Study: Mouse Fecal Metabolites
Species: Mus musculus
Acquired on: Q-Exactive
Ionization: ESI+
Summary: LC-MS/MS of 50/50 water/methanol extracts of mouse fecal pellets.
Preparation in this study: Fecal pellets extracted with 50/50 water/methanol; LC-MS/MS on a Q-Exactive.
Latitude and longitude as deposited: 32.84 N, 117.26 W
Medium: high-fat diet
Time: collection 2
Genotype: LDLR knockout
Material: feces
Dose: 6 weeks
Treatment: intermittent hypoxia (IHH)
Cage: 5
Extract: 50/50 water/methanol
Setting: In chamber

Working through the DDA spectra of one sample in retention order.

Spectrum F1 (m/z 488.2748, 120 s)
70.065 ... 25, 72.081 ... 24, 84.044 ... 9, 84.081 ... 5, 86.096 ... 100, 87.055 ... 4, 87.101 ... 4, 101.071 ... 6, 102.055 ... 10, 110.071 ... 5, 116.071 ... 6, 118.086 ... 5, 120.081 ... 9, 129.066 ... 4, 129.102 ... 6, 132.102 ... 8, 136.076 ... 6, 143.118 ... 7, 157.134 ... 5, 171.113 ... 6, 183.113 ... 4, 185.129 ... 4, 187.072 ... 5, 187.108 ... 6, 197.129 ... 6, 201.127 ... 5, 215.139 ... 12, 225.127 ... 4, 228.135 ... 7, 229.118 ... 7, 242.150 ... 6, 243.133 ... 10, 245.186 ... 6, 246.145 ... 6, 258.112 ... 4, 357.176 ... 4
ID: Likely formula C21H37N5O8 ([M+H]+, ion C21H38N5O8+). Confidence 0.96.
Peak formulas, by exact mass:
  357.176: C15H25N4O6+
  246.145: C10H20N3O4+
  245.186: C12H25N2O3+
  243.133: C11H19N2O4+
  242.150: C11H20N3O3+
  229.118: C10H17N2O4+
  228.135: C10H18N3O3+
  215.139: C10H19N2O3+
  201.127: C14H17O+
  197.129: C10H17N2O2+
  187.108: C8H15N2O3+
  187.072: C7H11N2O4+
  183.113: C9H15N2O2+
  171.113: C8H15N2O2+
  157.134: C8H17N2O+
  143.118: C7H15N2O+
  136.076: C8H10NO+
  132.102: C6H14NO2+
  129.102: C6H13N2O+
  129.066: C5H9N2O2+
  120.081: C8H10N+
  118.086: C5H12NO2+
  116.071: C5H10NO2+
  110.071: C5H8N3+
  102.055: C4H8NO2+
  101.071: C4H9N2O+
  86.096: C5H12N+
  84.081: C5H10N+
  84.044: C4H6NO+
  72.081: C4H10N+
  70.065: C4H8N+

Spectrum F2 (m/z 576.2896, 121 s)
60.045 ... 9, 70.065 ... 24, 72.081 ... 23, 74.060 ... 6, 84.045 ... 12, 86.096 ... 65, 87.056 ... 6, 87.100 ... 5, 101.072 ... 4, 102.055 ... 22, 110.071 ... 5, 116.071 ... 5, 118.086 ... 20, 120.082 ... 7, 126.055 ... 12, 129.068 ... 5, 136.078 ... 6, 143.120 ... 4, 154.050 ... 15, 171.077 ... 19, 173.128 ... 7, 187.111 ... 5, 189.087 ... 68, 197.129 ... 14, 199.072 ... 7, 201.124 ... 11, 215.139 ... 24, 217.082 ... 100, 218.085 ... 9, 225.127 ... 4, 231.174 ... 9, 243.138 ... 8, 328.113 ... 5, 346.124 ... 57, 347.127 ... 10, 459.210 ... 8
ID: Likely formula C24H41N5O11 ([M+H]+, ion C24H42N5O11+). Class: Carboxylic acids and derivatives. Confidence 0.98.
Peak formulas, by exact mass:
  459.210: C19H31N4O9+
  346.124: C13H20N3O8+
  328.113: C13H18N3O7+
  243.138: C16H19O2+
  231.174: C16H23O+
  225.127: C16H17O+
  217.082: C8H13N2O5+
  215.139: C10H19N2O3+
  201.124: C9H17N2O3+
  199.072: C8H11N2O4+
  197.129: C10H17N2O2+
  189.087: C7H13N2O4+
  173.128: C8H17N2O2+
  171.077: C7H11N2O3+
  154.050: C7H8NO3+
  126.055: C6H8NO2+
  118.086: C5H12NO2+
  116.071: C5H10NO2+
  110.071: C5H8N3+
  102.055: C4H8NO2+
  101.072: C4H9N2O+
  87.056: C3H7N2O+
  86.096: C5H12N+
  84.045: C4H6NO+
  74.060: C3H8NO+
  72.081: C4H10N+
  70.065: C4H8N+
  60.045: C2H6NO+

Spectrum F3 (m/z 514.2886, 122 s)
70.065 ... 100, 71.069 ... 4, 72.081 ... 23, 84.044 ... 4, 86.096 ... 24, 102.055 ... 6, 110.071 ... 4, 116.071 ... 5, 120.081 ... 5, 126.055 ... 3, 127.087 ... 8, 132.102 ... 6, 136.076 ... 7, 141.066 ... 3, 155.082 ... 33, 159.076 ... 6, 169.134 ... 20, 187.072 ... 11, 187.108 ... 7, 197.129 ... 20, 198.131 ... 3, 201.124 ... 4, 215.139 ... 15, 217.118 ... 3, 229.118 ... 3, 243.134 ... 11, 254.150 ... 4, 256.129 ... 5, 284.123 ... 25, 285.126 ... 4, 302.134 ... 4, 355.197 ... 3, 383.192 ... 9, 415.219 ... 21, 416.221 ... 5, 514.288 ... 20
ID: Likely formula C23H39N5O8 ([M+H]+, ion C23H40N5O8+). Confidence 0.97.
Ranked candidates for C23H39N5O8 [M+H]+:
  CC(C)CC(NC(=O)C(CCC(=O)O)NC(=O)CNC(=O)C1CCCN1C(=O)C(N)C(C)C)C(=O)O (in silico): 0.09
  CCC(C)C(NC(=O)C(CCC(=O)O)NC(=O)CNC(=O)C1CCCN1C(=O)C(N)C(C)C)C(=O)O (in silico): 0.04
  something else: 0.87
Peak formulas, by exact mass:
  514.288: precursor
  415.219: C18H31N4O7+
  383.192: C17H27N4O6+
  302.134: C12H20N3O6+
  284.123: C12H18N3O5+
  256.129: C11H18N3O4+
  243.134: C11H19N2O4+
  215.139: C10H19N2O3+
  197.129: C10H17N2O2+
  187.108: C8H15N2O3+
  187.072: C7H11N2O4+
  169.134: C9H17N2O+
  159.076: C6H11N2O3+
  155.082: C7H11N2O2+
  136.076: C8H10NO+
  132.102: C6H14NO2+
  127.087: C6H11N2O+
  120.081: C8H10N+
  116.071: C5H10NO2+
  102.055: C4H8NO2+
  86.096: C5H12N+
  84.044: C4H6NO+
  72.081: C4H10N+
  70.065: C4H8N+

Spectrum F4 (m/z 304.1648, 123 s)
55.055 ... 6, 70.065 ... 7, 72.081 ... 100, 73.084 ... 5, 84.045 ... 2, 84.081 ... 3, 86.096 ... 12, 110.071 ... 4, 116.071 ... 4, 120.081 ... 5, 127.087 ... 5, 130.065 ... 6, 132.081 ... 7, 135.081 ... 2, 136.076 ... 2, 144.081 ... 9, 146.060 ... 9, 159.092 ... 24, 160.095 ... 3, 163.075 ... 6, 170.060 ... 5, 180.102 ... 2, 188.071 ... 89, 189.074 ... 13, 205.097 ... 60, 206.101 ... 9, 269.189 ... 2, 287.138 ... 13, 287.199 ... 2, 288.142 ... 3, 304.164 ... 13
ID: [M+H]+, C16H21N3O3, c1ccc2[nH]cc(CC(NC(=O)C(N)C(C)C)C(=O)O)c2c1, Val-trp [level 2]. (Organic acids and derivatives > Carboxylic acids and derivatives).
Peak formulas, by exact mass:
  304.164: precursor
  287.138: C16H19N2O3+
  205.097: C11H13N2O2+ from *NC(Cc1c[nH]c2ccccc12)C(=O)O
  188.071: C11H10NO2+ from *C(Cc1c[nH]c2ccccc12)C(=O)O
  180.102: C10H14NO2+
  170.060: C11H8NO+
  163.075: C10H11O2+
  159.092: C10H11N2+ tryptophan immonium
  146.060: C9H8NO+
  144.081: C10H10N+
  136.076: C8H10NO+
  135.081: C9H11O+
  132.081: C9H10N+ from *Cc1c[nH]c2ccccc12
  130.065: C9H8N+ indolylmethyl (quinolinium)
  127.087: C6H11N2O+
  120.081: C8H10N+
  116.071: C5H10NO2+
  110.071: C5H8N3+
  86.096: C5H12N+
  84.081: C5H10N+
  84.045: C4H6NO+
  72.081: C4H10N+ valine immonium
  70.065: C4H8N+
  55.055: C4H7+

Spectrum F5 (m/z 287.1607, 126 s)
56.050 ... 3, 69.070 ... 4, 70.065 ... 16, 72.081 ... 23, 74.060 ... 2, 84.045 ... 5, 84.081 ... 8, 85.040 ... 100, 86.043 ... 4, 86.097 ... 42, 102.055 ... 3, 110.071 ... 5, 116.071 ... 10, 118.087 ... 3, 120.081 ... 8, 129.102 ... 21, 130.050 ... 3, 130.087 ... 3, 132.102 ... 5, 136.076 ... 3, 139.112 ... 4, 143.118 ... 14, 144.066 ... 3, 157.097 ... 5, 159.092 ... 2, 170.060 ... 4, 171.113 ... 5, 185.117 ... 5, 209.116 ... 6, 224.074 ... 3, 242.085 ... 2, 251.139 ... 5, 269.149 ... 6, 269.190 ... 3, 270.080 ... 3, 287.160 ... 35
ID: The ion is C13H23N2O5+. Class: Carboxylic acids and derivatives. Confidence 0.99.
Peak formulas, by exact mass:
  287.160: precursor
  269.149: C13H21N2O4+
  251.139: C13H19N2O3+
  209.116: C12H17O3+
  185.117: C10H17O3+
  171.113: C8H15N2O2+
  157.097: C7H13N2O2+
  143.118: C7H15N2O+
  139.112: C9H15O+
  132.102: C6H14NO2+
  129.102: C6H13N2O+
  120.081: C8H10N+
  116.071: C5H10NO2+
  86.097: C5H12N+
  85.040: C3H5N2O+
  84.081: C5H10N+
  84.045: C4H6NO+
  72.081: C4H10N+
  70.065: C4H8N+

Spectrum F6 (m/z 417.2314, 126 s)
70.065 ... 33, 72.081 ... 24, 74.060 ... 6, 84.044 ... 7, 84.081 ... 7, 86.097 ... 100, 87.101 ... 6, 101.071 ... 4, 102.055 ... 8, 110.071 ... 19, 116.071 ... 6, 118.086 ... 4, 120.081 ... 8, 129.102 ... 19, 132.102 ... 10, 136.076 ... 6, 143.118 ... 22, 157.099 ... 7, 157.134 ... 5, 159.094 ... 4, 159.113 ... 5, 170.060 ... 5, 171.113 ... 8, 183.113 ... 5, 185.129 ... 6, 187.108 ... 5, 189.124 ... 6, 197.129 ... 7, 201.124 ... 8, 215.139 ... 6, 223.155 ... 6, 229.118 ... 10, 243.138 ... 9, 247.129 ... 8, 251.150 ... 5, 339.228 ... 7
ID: Likely formula C18H32N4O7 ([M+H]+, ion C18H33N4O7+). Class: Polypeptides. Confidence 0.95.
Peak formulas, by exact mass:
  247.129: C10H19N2O5+
  243.138: C16H19O2+
  229.118: C10H17N2O4+
  215.139: C10H19N2O3+
  201.124: C9H17N2O3+
  197.129: C10H17N2O2+
  189.124: C8H17N2O3+
  187.108: C8H15N2O3+
  185.129: C9H17N2O2+
  183.113: C9H15N2O2+
  171.113: C8H15N2O2+
  170.060: C11H8NO+
  159.113: C7H15N2O2+
  157.134: C8H17N2O+
  143.118: C7H15N2O+
  136.076: C8H10NO+
  132.102: C6H14NO2+
  129.102: C6H13N2O+
  120.081: C8H10N+
  116.071: C5H10NO2+
  110.071: C5H8N3+
  102.055: C4H8NO2+
  101.071: C4H9N2O+
  86.097: C5H12N+
  84.081: C5H10N+
  84.044: C4H6NO+
  74.060: C3H8NO+
  72.081: C4H10N+
  70.065: C4H8N+

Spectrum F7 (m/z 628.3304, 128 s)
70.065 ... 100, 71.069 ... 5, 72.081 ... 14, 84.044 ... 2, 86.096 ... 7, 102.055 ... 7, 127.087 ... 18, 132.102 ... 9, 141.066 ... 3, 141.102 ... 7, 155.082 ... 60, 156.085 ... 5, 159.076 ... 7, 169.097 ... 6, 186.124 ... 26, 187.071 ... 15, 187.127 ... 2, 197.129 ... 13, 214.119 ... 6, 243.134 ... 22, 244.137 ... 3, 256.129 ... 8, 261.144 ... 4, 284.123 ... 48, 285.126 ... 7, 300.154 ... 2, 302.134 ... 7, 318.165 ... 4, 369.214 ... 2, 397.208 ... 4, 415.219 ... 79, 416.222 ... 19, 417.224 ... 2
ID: Likely formula C27H45N7O10 ([M+H]+, ion C27H46N7O10+). Class: Carboxylic acids and derivatives. Confidence 0.93.
Peak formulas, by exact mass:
  415.219: C18H31N4O7+
  302.134: C12H20N3O6+
  284.123: C12H18N3O5+
  214.119: C9H16N3O3+
  197.129: C10H17N2O2+
  186.124: C8H16N3O2+
  169.097: C8H13N2O2+
  159.076: C6H11N2O3+
  155.082: C7H11N2O2+
  141.102: C7H13N2O+
  132.102: C6H14NO2+
  127.087: C6H11N2O+
  102.055: C4H8NO2+
  86.096: C5H12N+
  72.081: C4H10N+
  70.065: C4H8N+

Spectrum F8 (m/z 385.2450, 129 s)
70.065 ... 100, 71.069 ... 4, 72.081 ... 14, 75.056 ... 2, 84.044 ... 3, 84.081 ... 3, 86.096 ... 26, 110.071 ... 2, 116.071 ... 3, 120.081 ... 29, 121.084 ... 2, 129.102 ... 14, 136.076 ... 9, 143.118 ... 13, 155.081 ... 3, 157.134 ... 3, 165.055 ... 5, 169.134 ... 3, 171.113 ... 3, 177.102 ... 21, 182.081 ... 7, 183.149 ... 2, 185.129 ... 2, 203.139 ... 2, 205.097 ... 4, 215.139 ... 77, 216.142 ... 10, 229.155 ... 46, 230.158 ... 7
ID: Likely formula C18H32N4O5 ([M+H]+, ion C18H33N4O5+). Class: Polypeptides. Confidence 0.98.
Peak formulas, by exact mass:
  229.155: C11H21N2O3+
  215.139: C10H19N2O3+
  182.081: C9H12NO3+
  177.102: C10H13N2O+
  165.055: C9H9O3+
  143.118: C7H15N2O+
  136.076: C8H10NO+
  129.102: C6H13N2O+
  120.081: C8H10N+
  86.096: C5H12N+
  72.081: C4H10N+
  70.065: C4H8N+

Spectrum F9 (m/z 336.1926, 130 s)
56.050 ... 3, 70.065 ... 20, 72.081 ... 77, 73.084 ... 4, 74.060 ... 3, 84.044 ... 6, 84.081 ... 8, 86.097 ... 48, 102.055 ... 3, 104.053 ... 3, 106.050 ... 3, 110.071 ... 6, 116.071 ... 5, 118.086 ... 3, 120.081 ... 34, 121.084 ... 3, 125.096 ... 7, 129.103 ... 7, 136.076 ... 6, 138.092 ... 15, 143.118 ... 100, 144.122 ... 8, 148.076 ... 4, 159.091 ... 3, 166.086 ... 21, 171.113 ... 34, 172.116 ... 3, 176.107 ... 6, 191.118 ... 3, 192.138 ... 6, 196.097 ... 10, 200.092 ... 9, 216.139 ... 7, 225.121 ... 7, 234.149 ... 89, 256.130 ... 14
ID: Likely formula C17H25N3O4 ([M+H]+, ion C17H26N3O4+). Confidence 1.00.
Ranked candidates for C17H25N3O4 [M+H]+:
  Ala-Val-Phe, CC(N)C(=O)NC(C(=O)NC(Cc1ccccc1)C(=O)O)C(C)C: 0.10
  Gly-Leu-Phe, CC(C)CC(NC(=O)CN)C(=O)NC(Cc1ccccc1)C(=O)O: 0.09
  Gly-Ile-Phe, CCC(C)C(NC(=O)CN)C(=O)NC(Cc1ccccc1)C(=O)O: 0.05
  something else: 0.76
Peak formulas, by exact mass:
  256.130: C11H18N3O4+
  234.149: C14H20NO2+
  216.139: C14H18NO+
  200.092: C9H14NO4+
  196.097: C10H14NO3+
  192.138: C12H18NO+
  176.107: C11H14NO+
  171.113: C8H15N2O2+
  166.086: C9H12NO2+
  148.076: C9H10NO+
  143.118: C7H15N2O+
  138.092: C8H12NO+
  136.076: C8H10NO+
  129.103: C6H13N2O+
  125.096: C8H13O+
  120.081: C8H10N+
  116.071: C5H10NO2+
  110.071: C5H8N3+
  86.097: C5H12N+
  84.081: C5H10N+
  84.044: C4H6NO+
  72.081: C4H10N+
  70.065: C4H8N+

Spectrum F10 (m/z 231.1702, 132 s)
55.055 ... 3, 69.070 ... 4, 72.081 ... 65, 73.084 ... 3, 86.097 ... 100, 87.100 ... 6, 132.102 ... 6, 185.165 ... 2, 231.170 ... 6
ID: The ion is C11H23N2O3+. Class: Carboxylic acids and derivatives. Confidence 1.00.
Peak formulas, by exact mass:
  231.170: precursor
  132.102: C6H14NO2+
  86.097: C5H12N+
  72.081: C4H10N+
  69.070: C5H9+

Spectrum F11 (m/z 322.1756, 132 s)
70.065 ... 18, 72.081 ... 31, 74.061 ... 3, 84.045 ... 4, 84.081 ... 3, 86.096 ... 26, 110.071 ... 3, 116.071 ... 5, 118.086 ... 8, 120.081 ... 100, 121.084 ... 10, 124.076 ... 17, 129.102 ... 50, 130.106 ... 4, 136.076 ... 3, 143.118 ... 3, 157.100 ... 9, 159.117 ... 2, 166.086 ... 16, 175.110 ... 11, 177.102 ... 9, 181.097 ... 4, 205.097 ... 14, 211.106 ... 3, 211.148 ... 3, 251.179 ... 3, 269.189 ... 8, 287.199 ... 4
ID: Likely formula C16H23N3O4 ([M+H]+, ion C16H24N3O4+). Confidence 0.96.
Peak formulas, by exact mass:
  205.097: C11H13N2O2+
  177.102: C10H13N2O+
  175.110: C10H13N3+•
  166.086: C9H12NO2+
  129.102: C6H13N2O+
  124.076: C7H10NO+
  120.081: C8H10N+
  118.086: C5H12NO2+
  116.071: C5H10NO2+
  86.096: C5H12N+
  72.081: C4H10N+
  70.065: C4H8N+

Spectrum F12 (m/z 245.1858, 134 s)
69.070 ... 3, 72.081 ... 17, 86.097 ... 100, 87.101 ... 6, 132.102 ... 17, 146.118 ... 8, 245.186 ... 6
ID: Likely formula C12H24N2O3 ([M+H]+, ion C12H25N2O3+). Class: Carboxylic acids and derivatives. Confidence 0.96.
Peak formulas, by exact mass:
  245.186: precursor
  146.118: C7H16NO2+
  132.102: C6H14NO2+
  86.097: C5H12N+
  72.081: C4H10N+

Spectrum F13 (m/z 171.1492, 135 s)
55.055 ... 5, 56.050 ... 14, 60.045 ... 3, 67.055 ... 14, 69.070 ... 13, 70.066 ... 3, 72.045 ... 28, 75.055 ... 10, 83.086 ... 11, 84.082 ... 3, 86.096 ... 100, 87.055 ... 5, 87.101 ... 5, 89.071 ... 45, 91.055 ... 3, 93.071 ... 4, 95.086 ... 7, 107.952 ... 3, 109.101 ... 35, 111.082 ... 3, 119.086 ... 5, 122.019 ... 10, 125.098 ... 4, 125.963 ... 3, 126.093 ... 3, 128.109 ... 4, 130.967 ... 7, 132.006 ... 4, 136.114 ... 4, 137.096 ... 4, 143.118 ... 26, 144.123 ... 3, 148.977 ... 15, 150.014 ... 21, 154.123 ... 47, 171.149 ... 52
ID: Likely formula C9H18N2O ([M+H]+, ion C9H19N2O+). Confidence 0.83.
Peak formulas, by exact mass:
  171.149: precursor
  154.123: C9H16NO+
  143.118: C7H15N2O+
  109.101: C8H13+
  95.086: C7H11+
  93.071: C7H9+
  89.071: C3H9N2O+
  87.055: C3H7N2O+
  86.096: C5H12N+
  83.086: C6H11+
  75.055: C2H7N2O+
  72.045: C3H6NO+
  69.070: C5H9+
  67.055: C5H7+
  56.050: C3H6N+
  55.055: C4H7+

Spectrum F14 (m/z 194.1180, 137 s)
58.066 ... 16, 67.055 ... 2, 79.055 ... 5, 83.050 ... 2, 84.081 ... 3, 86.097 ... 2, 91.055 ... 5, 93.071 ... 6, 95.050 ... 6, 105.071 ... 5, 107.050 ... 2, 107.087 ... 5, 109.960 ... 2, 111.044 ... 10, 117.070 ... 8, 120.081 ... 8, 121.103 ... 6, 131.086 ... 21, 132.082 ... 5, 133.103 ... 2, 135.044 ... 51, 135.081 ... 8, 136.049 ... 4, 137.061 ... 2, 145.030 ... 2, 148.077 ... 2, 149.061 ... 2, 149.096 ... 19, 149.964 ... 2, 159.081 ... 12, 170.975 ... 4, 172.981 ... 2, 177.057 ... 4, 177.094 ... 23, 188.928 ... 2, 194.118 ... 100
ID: The ion is C11H16NO2+. Confidence 0.99.
Peak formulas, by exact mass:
  194.118: precursor
  159.081: C11H11O+
  149.096: C10H13O+
  135.081: C9H11O+
  135.044: C8H7O2+
  131.086: C10H11+
  120.081: C8H10N+
  117.070: C9H9+
  111.044: C6H7O2+
  107.050: C7H7O+
  105.071: C8H9+
  95.050: C6H7O+
  93.071: C7H9+
  91.055: C7H7+
  86.097: C5H12N+
  84.081: C5H10N+
  79.055: C6H7+
  67.055: C5H7+
  58.066: C3H8N+

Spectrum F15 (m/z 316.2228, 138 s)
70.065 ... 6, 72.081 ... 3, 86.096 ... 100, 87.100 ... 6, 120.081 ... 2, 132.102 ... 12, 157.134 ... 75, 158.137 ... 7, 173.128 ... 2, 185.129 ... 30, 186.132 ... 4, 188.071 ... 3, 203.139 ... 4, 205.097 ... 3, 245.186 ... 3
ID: Likely formula C15H29N3O4 ([M+H]+, ion C15H30N3O4+). Confidence 1.00.
Ranked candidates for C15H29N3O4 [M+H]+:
  Ala-Ile-Ile, CCC(C)C(NC(=O)C(NC(=O)C(C)N)C(C)CC)C(=O)O: 0.08
  Ala-Ile-Leu, CCC(C)C(NC(=O)C(C)N)C(=O)NC(CC(C)C)C(=O)O: 0.06
  Ala-Leu-Ile, CCC(C)C(NC(=O)C(CC(C)C)NC(=O)C(C)N)C(=O)O: 0.05
  Ala-Leu-Leu, CC(C)CC(NC(=O)C(CC(C)C)NC(=O)C(C)N)C(=O)O: 0.03
  something else: 0.78
Peak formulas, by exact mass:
  185.129: C9H17N2O2+
  157.134: C8H17N2O+
  132.102: C6H14NO2+
  86.096: C5H12N+
  70.065: C4H8N+

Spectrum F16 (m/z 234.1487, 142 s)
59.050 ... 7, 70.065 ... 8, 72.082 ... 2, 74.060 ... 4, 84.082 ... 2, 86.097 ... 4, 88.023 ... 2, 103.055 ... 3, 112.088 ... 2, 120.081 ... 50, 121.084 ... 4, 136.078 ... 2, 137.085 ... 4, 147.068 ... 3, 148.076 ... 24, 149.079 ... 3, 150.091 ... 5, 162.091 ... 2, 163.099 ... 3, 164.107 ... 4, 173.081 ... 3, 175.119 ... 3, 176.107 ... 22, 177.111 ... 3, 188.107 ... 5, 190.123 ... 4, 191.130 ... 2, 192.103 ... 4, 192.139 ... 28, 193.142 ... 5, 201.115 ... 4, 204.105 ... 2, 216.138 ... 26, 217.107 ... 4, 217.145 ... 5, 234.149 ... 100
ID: The ion is C14H20NO2+. Confidence 0.99.
Peak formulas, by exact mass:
  234.149: precursor
  216.138: C14H18NO+
  192.139: C12H18NO+
  192.103: C11H14NO2+
  190.123: C12H16NO+
  188.107: C12H14NO+
  176.107: C11H14NO+
  164.107: C10H14NO+
  162.091: C10H12NO+
  150.091: C9H12NO+
  148.076: C9H10NO+
  120.081: C8H10N+
  103.055: C8H7+
  86.097: C5H12N+
  74.060: C3H8NO+
  70.065: C4H8N+
  59.050: C3H7O+

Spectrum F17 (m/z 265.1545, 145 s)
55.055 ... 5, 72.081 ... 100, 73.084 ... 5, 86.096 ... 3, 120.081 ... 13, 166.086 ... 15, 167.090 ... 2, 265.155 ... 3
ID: Level 2: Valylphenylalanine | C14H20N2O3 | [M+H]+ | CC(C)C(N)C(=O)NC(Cc1ccccc1)C(=O)O. (Organic acids and derivatives > Carboxylic acids and derivatives).
Peak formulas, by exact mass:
  265.155: precursor
  166.086: C9H12NO2+ from *NC(Cc1ccccc1)C(=O)O
  120.081: C8H10N+ phenylalanine immonium
  86.096: C5H12N+
  72.081: C4H10N+ valine immonium
  55.055: C4H7+

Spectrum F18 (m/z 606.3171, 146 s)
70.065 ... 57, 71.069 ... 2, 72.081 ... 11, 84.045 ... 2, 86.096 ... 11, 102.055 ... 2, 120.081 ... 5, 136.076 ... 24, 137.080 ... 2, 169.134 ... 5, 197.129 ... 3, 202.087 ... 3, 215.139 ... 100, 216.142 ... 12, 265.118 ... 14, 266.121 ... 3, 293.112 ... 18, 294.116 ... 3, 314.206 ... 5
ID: The ion is C29H44N5O9+. Class: Polypeptides. Confidence 0.98.
Peak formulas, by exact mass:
  314.206: C15H28N3O4+
  293.112: C14H17N2O5+
  265.118: C13H17N2O4+
  215.139: C10H19N2O3+
  169.134: C9H17N2O+
  136.076: C8H10NO+
  120.081: C8H10N+
  86.096: C5H12N+
  72.081: C4H10N+
  70.065: C4H8N+
